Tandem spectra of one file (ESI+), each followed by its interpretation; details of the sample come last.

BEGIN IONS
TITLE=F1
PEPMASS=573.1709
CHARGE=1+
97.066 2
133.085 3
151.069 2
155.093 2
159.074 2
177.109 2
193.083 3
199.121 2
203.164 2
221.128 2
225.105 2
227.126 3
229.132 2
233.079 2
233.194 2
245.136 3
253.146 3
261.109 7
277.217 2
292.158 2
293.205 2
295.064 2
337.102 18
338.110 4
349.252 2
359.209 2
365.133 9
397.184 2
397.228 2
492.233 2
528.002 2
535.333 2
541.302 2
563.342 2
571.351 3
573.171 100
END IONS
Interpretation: Likely formula C30H30O10 ([M+Na]+, ion C30H30NaO10+). Another ion of the same compound would help confirm this. Retention time: 6.0 min.

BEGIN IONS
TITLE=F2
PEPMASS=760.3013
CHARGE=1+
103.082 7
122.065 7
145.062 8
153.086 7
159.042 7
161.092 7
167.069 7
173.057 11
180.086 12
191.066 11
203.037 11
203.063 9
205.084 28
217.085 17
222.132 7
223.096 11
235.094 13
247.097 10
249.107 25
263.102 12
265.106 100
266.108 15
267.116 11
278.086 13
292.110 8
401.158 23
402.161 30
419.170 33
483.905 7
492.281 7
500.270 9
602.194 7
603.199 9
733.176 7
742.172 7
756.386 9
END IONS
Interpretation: Fragments: 402.161 C14H28NO12+, 401.158 C22H25O7+, 265.106 C14H17O5+, 235.094 C13H15O4+, 217.085 C13H13O3+, 205.084 C12H13O3+. The ion is C34H50NO18+. Retention time: 2.6 min.

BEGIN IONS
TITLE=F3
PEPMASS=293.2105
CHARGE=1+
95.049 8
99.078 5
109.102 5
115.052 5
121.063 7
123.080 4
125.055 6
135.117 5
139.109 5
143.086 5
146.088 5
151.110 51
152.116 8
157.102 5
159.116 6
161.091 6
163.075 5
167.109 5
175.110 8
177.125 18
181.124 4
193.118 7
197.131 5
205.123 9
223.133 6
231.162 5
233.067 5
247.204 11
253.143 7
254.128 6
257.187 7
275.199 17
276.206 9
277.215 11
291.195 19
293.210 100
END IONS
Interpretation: Peaks explained: 275.199 C18H27O2+, 247.204 C17H27O+, 177.125 C12H17O+, 151.110 C10H15O+. The ion is C18H29O3+. Retention time: 5.6 min.

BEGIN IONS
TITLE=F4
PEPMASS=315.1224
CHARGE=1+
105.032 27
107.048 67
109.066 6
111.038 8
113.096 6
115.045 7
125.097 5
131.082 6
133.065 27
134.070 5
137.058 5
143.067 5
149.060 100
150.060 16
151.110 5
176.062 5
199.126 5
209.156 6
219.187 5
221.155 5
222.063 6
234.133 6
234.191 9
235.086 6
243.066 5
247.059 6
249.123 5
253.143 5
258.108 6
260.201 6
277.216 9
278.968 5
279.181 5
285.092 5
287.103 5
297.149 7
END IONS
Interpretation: Main product ions: 247.059 C13H11O5+, 149.060 C9H9O2+, 133.065 C9H9O+, 113.096 C7H13O+, 107.048 C7H7O+, 105.032 C7H5O+. The ion is C18H19O5+. Retention time: 4.3 min.

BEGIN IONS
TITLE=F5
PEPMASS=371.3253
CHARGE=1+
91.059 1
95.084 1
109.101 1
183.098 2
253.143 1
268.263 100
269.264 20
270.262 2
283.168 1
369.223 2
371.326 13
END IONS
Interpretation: The ion is C21H43N2O3+. Retention time: 5.2 min.

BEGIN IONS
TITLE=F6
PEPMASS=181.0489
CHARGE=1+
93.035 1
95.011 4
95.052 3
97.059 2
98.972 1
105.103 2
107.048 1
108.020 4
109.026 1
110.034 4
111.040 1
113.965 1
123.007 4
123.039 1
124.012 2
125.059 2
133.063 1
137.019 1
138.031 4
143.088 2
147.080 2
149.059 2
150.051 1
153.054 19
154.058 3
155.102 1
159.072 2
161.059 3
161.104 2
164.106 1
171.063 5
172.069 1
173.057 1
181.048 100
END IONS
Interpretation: Main product ions: 153.054 C8H9O3+, 125.059 C7H9O2+, 107.048 C7H7O+, 95.011 C5H3O2+. The ion is C9H9O4+. Possibly formed in the source. Retention time: 2.8 min.

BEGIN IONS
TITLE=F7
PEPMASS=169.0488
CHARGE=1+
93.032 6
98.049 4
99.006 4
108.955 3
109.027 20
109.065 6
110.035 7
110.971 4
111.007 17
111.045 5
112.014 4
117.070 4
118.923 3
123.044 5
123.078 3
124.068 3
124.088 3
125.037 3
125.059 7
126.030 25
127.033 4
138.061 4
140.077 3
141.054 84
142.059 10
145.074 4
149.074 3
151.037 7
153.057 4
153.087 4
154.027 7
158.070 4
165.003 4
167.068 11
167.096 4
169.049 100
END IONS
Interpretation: Assigned ions: 141.054 C7H9O3+, 125.059 C7H9O2+, 111.007 C5H3O3+, 109.027 C6H5O2+. The ion is C8H9O4+. Retention time: 2.0 min.

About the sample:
Organism or sample type: Homo sapiens
Mass spectrometer: maXis
Study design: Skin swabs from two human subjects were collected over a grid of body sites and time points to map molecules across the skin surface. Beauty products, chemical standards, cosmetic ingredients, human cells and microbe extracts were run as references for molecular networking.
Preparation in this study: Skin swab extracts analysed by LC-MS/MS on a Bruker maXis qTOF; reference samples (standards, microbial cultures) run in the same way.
Material: skin swab
Title: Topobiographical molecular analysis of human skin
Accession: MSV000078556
